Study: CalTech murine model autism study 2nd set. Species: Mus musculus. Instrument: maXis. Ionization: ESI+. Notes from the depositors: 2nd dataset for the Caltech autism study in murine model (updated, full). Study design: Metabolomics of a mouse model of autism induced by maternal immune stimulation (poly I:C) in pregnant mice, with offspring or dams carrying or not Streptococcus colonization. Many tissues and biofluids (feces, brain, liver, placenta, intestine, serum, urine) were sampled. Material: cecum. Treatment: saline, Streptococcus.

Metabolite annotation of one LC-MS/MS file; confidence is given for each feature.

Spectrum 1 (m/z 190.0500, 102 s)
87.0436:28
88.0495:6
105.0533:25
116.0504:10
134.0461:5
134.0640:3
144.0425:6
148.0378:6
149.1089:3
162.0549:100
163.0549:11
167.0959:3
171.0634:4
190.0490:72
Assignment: Likely formula C10H7NO3 ([M+H]+, ion C10H8NO3+). Confidence 0.95.
Peak formulas, by exact mass: 190.0490 precursor | 162.0549 C9H8NO2+ loss of CO | 116.0504 C8H6N+ loss of C2H2O3
Structure candidates for C10H7NO3 [M+H]+, most likely first: 8-hydroxy-2-quinolinecarboxylic acid, O=C(O)c1ccc2cccc(O)c2n1 (0.06) | Kynurenic acid, O=C(O)c1cc(=O)c2ccccc2[nH]1 (0.04) | none of these (0.90)

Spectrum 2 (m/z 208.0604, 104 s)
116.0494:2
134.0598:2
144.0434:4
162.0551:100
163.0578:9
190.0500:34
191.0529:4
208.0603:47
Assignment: The ion is C10H10NO4+. Confidence 1.00.
Peak formulas, by exact mass: 208.0603 precursor | 190.0500 C10H8NO3+ loss of H2O | 162.0551 C9H8NO2+ loss of CH2O2 | 144.0434 C9H6NO+ loss of CH2O2 + H2O

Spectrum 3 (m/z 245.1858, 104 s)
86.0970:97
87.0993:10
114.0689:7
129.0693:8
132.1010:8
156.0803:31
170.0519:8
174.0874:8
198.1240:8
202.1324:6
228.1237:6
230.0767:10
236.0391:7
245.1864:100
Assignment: Likely formula C12H24N2O3 ([M+H]+, ion C12H25N2O3+). Confidence 0.91.
Peak formulas, by exact mass: 245.1864 precursor | 132.1010 C6H14NO2+ loss of C6H11NO | 129.0693 C10H9+ loss of C2H16N2O3 | 86.0970 C5H12N+ loss of C7H13NO3
Structure candidates for C12H24N2O3 [M+H]+, most likely first: Leucylleucine, CC(C)CC(N)C(=O)NC(CC(C)C)C(=O)O (0.11) | H-Leu-Ile-OH, CCC(C)C(NC(=O)C(N)CC(C)C)C(=O)O (0.05) | none of these (0.84)

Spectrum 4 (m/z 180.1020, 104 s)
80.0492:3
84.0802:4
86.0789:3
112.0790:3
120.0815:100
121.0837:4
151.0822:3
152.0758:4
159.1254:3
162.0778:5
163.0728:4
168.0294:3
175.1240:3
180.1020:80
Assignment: Likely formula C10H13NO2 ([M+H]+, ion C10H14NO2+). Confidence 0.99.
Peak formulas, by exact mass: 180.1020 precursor | 120.0815 C8H10N+ loss of C2H4O2 | 84.0802 C5H10N+ loss of C5H4O2
Structure candidates for C10H13NO2 [M+H]+, most likely first: Methyl l-phenylalaninate, COC(=O)C(N)Cc1ccccc1 (0.10) | none of these (0.90)

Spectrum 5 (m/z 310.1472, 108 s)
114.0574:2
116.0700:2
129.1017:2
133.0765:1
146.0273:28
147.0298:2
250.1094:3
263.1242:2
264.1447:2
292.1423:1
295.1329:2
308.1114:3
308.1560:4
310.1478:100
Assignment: Unknown.

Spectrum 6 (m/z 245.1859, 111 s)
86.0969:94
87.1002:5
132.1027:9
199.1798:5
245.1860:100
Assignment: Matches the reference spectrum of Leucylleucine. Formula C12H24N2O3, ion [M+H]+, structure CC(C)CC(N)C(=O)NC(CC(C)C)C(=O)O. Ambiguous: H-Leu-Ile-OH (CCC(C)C(NC(=O)C(N)CC(C)C)C(=O)O) fits too.
Peak formulas, by exact mass: 245.1860 precursor | 199.1798 C11H23N2O+ loss of CH2O2 | 132.1027 C6H14NO2+ loss of C6H11NO | 86.0969 C5H12N+ loss of C7H13NO3

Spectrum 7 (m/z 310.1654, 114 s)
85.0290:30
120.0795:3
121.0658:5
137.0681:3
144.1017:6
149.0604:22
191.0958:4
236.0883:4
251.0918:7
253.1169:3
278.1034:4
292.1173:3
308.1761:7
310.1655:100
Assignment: The ion is C16H24NO5+. Confidence 0.97.
Peak formulas, by exact mass: 310.1655 precursor | 251.0918 C13H15O5+ loss of C3H9N | 191.0958 C11H13NO2+• | 149.0604 C9H9O2+ loss of C7H15NO3 | 144.1017 C7H14NO2+ loss of C9H10O3 | 121.0658 C8H9O+ loss of C8H15NO4 | 85.0290 C4H5O2+

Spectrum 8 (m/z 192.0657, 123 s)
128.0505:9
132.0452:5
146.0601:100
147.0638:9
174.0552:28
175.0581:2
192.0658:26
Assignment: The ion is C10H10NO3+. Class: Indoles and derivatives. Confidence 1.00.
Peak formulas, by exact mass: 192.0658 precursor | 174.0552 C10H8NO2+ loss of H2O | 146.0601 C9H8NO+ loss of CH2O2 | 132.0452 C8H6NO+ loss of C2H4O2 | 128.0505 C9H6N+ loss of CH2O2 + H2O

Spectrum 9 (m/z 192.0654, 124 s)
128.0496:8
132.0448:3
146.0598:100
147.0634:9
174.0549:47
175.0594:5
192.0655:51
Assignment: The ion is C10H10NO3+. Class: Indoles and derivatives. Confidence 1.00.
Peak formulas, by exact mass: 192.0655 precursor | 174.0549 C10H8NO2+ loss of H2O | 146.0598 C9H8NO+ loss of CH2O2 | 128.0496 C9H6N+ loss of CH2O2 + H2O

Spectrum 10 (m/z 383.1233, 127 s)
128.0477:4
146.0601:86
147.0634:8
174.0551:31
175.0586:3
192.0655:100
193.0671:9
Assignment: The ion is C20H19N2O6+. Confidence 0.94.
Peak formulas, by exact mass: 192.0655 C10H10NO3+ loss of C10H9NO3 | 174.0551 C10H8NO2+ | 146.0601 C9H8NO+

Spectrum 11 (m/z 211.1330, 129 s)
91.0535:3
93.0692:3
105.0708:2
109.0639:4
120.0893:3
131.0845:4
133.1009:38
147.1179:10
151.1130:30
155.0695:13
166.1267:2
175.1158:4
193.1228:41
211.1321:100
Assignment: Jasmonic acid, C12H18O3, [M+H]+, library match (level 2). SMILES CCC=CCC1C(=O)CCC1CC(=O)O.
Peak formulas, by exact mass: 211.1321 precursor | 193.1228 C12H17O2+ loss of H2O | 155.0695 C8H11O3+ (piece *CC1C(=O)CCC1CC(=O)O) | 151.1130 C10H15O+ (piece *C1CCC(=O)C1CC=CCC) | 147.1179 C11H15+ loss of CH2O2 + H2O | 133.1009 C10H13+ loss of C2H6O3 | 131.0845 C10H11+ loss of C2H8O3 | 109.0639 C7H9O+ loss of C5H10O2 | 105.0708 C8H9+ loss of C4H10O3 | 93.0692 C7H9+ loss of C5H10O3 | 91.0535 C7H7+ loss of C5H12O3

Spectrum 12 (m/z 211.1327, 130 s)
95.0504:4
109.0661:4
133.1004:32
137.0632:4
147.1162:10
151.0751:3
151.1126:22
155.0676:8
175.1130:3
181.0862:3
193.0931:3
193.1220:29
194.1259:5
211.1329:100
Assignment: Level 3: C12H18O3 | [M+H]+ | Jasmonic acid or isomer | CCC=CCC1C(=O)CCC1CC(=O)O.
Peak formulas, by exact mass: 211.1329 precursor | 193.1220 C12H17O2+ loss of H2O | 175.1130 C12H15O+ loss of 2 H2O | 151.1126 C10H15O+ loss of C2H4O2 | 151.0751 C9H11O2+ loss of C3H8O | 147.1162 C11H15+ loss of CH2O2 + H2O | 133.1004 C10H13+ loss of C2H6O3 | 109.0661 C7H9O+ loss of C5H10O2 | 95.0504 C6H7O+ loss of C6H12O2

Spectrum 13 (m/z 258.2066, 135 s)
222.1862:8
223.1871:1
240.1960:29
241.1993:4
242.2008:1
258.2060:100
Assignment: Likely formula C14H27NO3 ([M+H]+, ion C14H28NO3+). Confidence 0.94.
Peak formulas, by exact mass: 258.2060 precursor | 240.1960 C14H26NO2+ loss of H2O | 222.1862 C14H24NO+ loss of 2 H2O
Structure candidates for C14H27NO3 [M+H]+, most likely first: CC1NC(CCCCCCCC(=O)O)CCC1O (0.21) | none of these (0.79)

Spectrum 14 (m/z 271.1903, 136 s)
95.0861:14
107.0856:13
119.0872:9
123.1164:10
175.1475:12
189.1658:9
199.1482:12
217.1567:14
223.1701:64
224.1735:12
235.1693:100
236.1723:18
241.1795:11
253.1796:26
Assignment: Likely formula C15H26O4 ([M+H]+, ion C15H27O4+). Confidence 0.81.
Peak formulas, by exact mass: 253.1796 C15H25O3+ loss of H2O | 241.1795 C14H25O3+ loss of CH2O | 235.1693 C15H23O2+ loss of 2 H2O | 223.1701 C14H23O2+ loss of CH4O2 | 199.1482 C15H19+ loss of H8O4 | 175.1475 C13H19+ loss of C2H8O4 | 123.1164 C9H15+ loss of C6H12O4 | 107.0856 C8H11+ loss of C7H16O4 | 95.0861 C7H11+ loss of C8H16O4

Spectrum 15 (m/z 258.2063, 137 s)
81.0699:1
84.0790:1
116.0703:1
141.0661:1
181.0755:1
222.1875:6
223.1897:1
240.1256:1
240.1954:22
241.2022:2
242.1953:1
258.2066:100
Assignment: Likely formula C14H27NO3 ([M+H]+, ion C14H28NO3+). Confidence 0.93.
Peak formulas, by exact mass: 258.2066 precursor | 240.1954 C14H26NO2+ loss of H2O
Structure candidates for C14H27NO3 [M+H]+, most likely first: CC1NC(CCCCCCCC(=O)O)CCC1O (0.21) | none of these (0.79)

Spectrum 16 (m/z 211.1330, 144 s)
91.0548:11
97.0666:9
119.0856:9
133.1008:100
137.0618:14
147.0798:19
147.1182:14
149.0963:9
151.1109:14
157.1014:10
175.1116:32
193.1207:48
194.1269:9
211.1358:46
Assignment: The ion is C12H19O3+. Confidence 1.00.
Peak formulas, by exact mass: 211.1358 precursor | 175.1116 C12H15O+ loss of 2 H2O | 157.1014 C12H13+ loss of 3 H2O | 151.1109 C10H15O+ loss of C2H4O2 | 149.0963 C10H13O+ loss of C2H6O2 | 147.1182 C11H15+ loss of CH2O2 + H2O | 147.0798 C10H11O+ loss of C2H8O2 | 133.1008 C10H13+ loss of C2H6O3 | 119.0856 C9H11+ loss of C3H8O3 | 91.0548 C7H7+ loss of C5H12O3

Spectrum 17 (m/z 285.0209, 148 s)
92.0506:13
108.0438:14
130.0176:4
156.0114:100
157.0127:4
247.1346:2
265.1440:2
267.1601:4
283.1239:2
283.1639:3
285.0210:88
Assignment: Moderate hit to Sulfachloropyridazine, Nc1ccc(S(=O)(=O)Nc2ccc(Cl)nn2)cc1; C10H9ClN4O2S as [M+H]+. The formula is firmer than the structure. Alternative with the same formula: Sulfaclozine (Nc1ccc(S(=O)(=O)Nc2cncc(Cl)n2)cc1).
Peak formulas, by exact mass: 285.0210 precursor | 156.0114 C6H6NO2S+ loss of C4H4ClN3 | 130.0176 C4H5ClN3+ loss of C6H5NO2S | 108.0438 C6H6NO+ loss of C4H4ClN3OS | 92.0506 C6H6N+ loss of C4H4ClN3O2S

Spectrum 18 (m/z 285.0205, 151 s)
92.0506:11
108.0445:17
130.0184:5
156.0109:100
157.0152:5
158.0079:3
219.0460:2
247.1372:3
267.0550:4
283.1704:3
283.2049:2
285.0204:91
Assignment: Formula C10H9ClN4O2S, ion [M+H]+. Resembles Sulfachloropyridazine (Nc1ccc(S(=O)(=O)Nc2ccc(Cl)nn2)cc1) but not peak for peak; possibly an isomer. Could also be Sulfaclozine (Nc1ccc(S(=O)(=O)Nc2cncc(Cl)n2)cc1).
Peak formulas, by exact mass: 285.0204 precursor | 156.0109 C6H6NO2S+ loss of C4H4ClN3 | 108.0445 C6H6NO+ loss of C4H4ClN3OS | 92.0506 C6H6N+ loss of C4H4ClN3O2S

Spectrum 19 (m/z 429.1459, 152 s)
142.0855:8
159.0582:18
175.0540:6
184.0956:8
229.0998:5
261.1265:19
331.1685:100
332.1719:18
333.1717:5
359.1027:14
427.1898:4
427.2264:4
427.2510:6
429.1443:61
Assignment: Likely formula C15H29N2O8PS ([M+H]+, ion C15H30N2O8PS+). Confidence 0.94.
Peak formulas, by exact mass: 429.1443 precursor | 359.1027 C11H24N2O7PS+ loss of C4H6O | 331.1685 C15H27N2O4S+ loss of H3PO4 | 142.0855 C7H12NO2+
Structure candidates for C15H29N2O8PS [M+H]+, most likely first: butanoyl-4'-phosphopantetheine, CCCC(=O)SCCNC(=O)CCNC(=O)C(O)C(C)(C)COP(=O)(O)O (0.10) | none of these (0.90)

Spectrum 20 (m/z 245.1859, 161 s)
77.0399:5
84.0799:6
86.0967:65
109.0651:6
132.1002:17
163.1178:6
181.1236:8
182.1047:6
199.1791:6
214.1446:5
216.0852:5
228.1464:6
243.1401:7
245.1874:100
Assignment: Likely formula C12H24N2O3 ([M+H]+, ion C12H25N2O3+). Confidence 0.91.
Peak formulas, by exact mass: 245.1874 precursor | 214.1446 C11H20NO3+ loss of CH5N | 181.1236 C11H17O2+ loss of CH8N2O | 109.0651 C7H9O+ loss of C5H16N2O2 | 86.0967 C5H12N+ loss of C7H13NO3 | 84.0799 C5H10N+ loss of C7H15NO3 | 77.0399 C6H5+ loss of C6H20N2O3
Structure candidates for C12H24N2O3 [M+H]+, most likely first: Leucylleucine, CC(C)CC(N)C(=O)NC(CC(C)C)C(=O)O (0.10) | H-Leu-Ile-OH, CCC(C)C(NC(=O)C(N)CC(C)C)C(=O)O (0.05) | none of these (0.85)

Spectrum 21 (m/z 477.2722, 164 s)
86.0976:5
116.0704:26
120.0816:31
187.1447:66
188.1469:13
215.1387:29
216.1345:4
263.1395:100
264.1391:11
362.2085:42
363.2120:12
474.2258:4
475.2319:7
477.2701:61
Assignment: Likely formula C24H36N4O6 ([M+H]+, ion C24H37N4O6+). Confidence 0.98.
Peak formulas, by exact mass: 477.2701 precursor | 362.2085 C19H28N3O4+ loss of C5H9NO2 | 263.1395 C14H19N2O3+ | 216.1345 C9H18N3O3+ | 215.1387 C10H19N2O3+ | 187.1447 C9H19N2O2+ | 120.0816 C8H10N+ | 116.0704 C5H10NO2+ | 86.0976 C5H12N+
Structure candidates for C24H36N4O6 [M+H]+, most likely first: CCC(C)C(NC(=O)C(N)C(C)O)C(=O)NC(Cc1ccccc1)C(=O)N1CCCC1C(=O)O (in silico) (0.11) | CC(C)CC(NC(=O)C(N)C(C)O)C(=O)NC(Cc1ccccc1)C(=O)N1CCCC1C(=O)O (in silico) (0.06) | none of these (0.83)

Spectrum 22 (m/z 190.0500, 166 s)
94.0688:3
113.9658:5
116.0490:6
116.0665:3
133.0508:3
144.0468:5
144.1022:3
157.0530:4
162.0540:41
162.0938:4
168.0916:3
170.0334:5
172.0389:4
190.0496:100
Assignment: Likely formula C10H7NO3 ([M+H]+, ion C10H8NO3+). Confidence 0.99.
Peak formulas, by exact mass: 190.0496 precursor | 172.0389 C10H6NO2+ loss of H2O | 162.0540 C9H8NO2+ loss of CO | 116.0490 C8H6N+ loss of C2H2O3
Structure candidates for C10H7NO3 [M+H]+, most likely first: 8-hydroxy-2-quinolinecarboxylic acid, O=C(O)c1ccc2cccc(O)c2n1 (0.12) | Kynurenic acid, O=C(O)c1cc(=O)c2ccccc2[nH]1 (0.05) | none of these (0.83)

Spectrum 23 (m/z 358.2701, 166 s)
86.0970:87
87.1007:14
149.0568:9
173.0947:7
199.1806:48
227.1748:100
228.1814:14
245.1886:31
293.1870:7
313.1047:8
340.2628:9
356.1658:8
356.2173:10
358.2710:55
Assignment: Likely formula C18H35N3O4 ([M+H]+, ion C18H36N3O4+). Confidence 0.92.
Peak formulas, by exact mass: 358.2710 precursor | 340.2628 C18H34N3O3+ loss of H2O | 227.1748 C12H23N2O2+ loss of C6H13NO2 | 199.1806 C11H23N2O+ loss of C7H13NO3 | 149.0568 C4H9N2O4+ | 86.0970 C5H12N+
Structure candidates for C18H35N3O4 [M+H]+, most likely first: Leu-leu-leu, CC(C)CC(N)C(=O)NC(CC(C)C)C(=O)NC(CC(C)C)C(=O)O (0.14) | Ile-Ile-Ile, CCC(C)C(N)C(=O)NC(C(=O)NC(C(=O)O)C(C)CC)C(C)CC (0.04) | Ile-Leu-Leu, CCC(C)C(N)C(=O)NC(CC(C)C)C(=O)NC(CC(C)C)C(=O)O (0.03) | Leu-Ile-Leu, CCC(C)C(NC(=O)C(N)CC(C)C)C(=O)NC(CC(C)C)C(=O)O (0.03) | none of these (0.76)

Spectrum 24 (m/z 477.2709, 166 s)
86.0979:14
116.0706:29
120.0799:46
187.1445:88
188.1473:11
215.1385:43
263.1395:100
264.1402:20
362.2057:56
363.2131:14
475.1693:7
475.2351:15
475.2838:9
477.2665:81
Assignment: Not annotated.

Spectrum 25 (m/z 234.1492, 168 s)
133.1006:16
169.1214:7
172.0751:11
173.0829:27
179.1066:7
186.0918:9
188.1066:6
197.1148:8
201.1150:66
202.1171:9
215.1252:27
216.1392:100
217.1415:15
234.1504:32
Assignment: The ion is C14H20NO2+. Confidence 1.00.
Peak formulas, by exact mass: 234.1504 precursor | 216.1392 C14H18NO+ loss of H2O | 201.1150 C13H15NO+• | 188.1066 C12H14NO+ loss of C2H6O | 186.0918 C12H12NO+ loss of C2H8O | 179.1066 C11H15O2+ loss of C3H5N | 173.0829 C11H11NO+• | 172.0751 C11H10NO+ loss of C3H10O | 169.1214 C10H17O2+ loss of C4H3N | 133.1006 C10H13+ loss of C4H7NO2

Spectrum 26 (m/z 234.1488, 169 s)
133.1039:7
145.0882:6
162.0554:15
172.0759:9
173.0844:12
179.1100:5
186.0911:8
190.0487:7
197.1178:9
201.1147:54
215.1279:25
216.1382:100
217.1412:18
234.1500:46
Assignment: The ion is C14H20NO2+. Confidence 1.00.
Peak formulas, by exact mass: 234.1500 precursor | 216.1382 C14H18NO+ loss of H2O | 201.1147 C13H15NO+• | 186.0911 C12H12NO+ loss of C2H8O | 173.0844 C11H11NO+• | 172.0759 C11H10NO+ loss of C3H10O | 162.0554 C9H8NO2+ loss of C5H12

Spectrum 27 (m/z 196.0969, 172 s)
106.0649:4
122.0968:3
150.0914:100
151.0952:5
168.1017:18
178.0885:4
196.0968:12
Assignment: Likely formula C10H13NO3 ([M+H]+, ion C10H14NO3+). Confidence 0.85.
Peak formulas, by exact mass: 196.0968 precursor | 168.1017 C9H14NO2+ loss of CO | 150.0914 C9H12NO+ loss of CH2O2 | 106.0649 C7H8N+ loss of C3H6O3

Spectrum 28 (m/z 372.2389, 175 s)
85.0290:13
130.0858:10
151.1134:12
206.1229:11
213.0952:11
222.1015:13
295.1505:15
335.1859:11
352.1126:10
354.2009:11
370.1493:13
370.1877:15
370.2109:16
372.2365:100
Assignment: Not annotated.

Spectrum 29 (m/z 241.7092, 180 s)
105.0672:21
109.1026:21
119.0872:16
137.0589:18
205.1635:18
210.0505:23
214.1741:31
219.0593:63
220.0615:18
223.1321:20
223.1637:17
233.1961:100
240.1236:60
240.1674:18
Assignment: No annotation.

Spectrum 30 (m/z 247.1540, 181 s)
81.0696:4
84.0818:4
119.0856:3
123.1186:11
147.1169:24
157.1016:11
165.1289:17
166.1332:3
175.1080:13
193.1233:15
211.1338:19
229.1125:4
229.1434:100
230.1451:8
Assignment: Likely formula C12H22O5 ([M+H]+, ion C12H23O5+). Confidence 0.97.
Peak formulas, by exact mass: 229.1434 C12H21O4+ loss of H2O | 211.1338 C12H19O3+ loss of 2 H2O | 193.1233 C12H17O2+ loss of 3 H2O | 165.1289 C11H17O+ loss of CH6O4 | 157.1016 C12H13+ loss of H10O5 | 147.1169 C11H15+ loss of CH8O5 | 81.0696 C6H9+ loss of C6H14O5
Structure candidates for C12H22O5 [M+H]+, most likely first: 3-hydroxydodecanedioic acid, O=C(O)CCCCCCCCC(O)CC(=O)O (0.30) | 6-hydroxydodecanedioic acid, O=C(O)CCCCCC(O)CCCCC(=O)O (0.05) | 5-hydroxydodecanedioic acid, O=C(O)CCCCCCC(O)CCCC(=O)O (0.05) | 4-hydroxydodecanedioic acid, O=C(O)CCCCCCCC(O)CCC(=O)O (in silico) (0.05) | none of these (0.55)
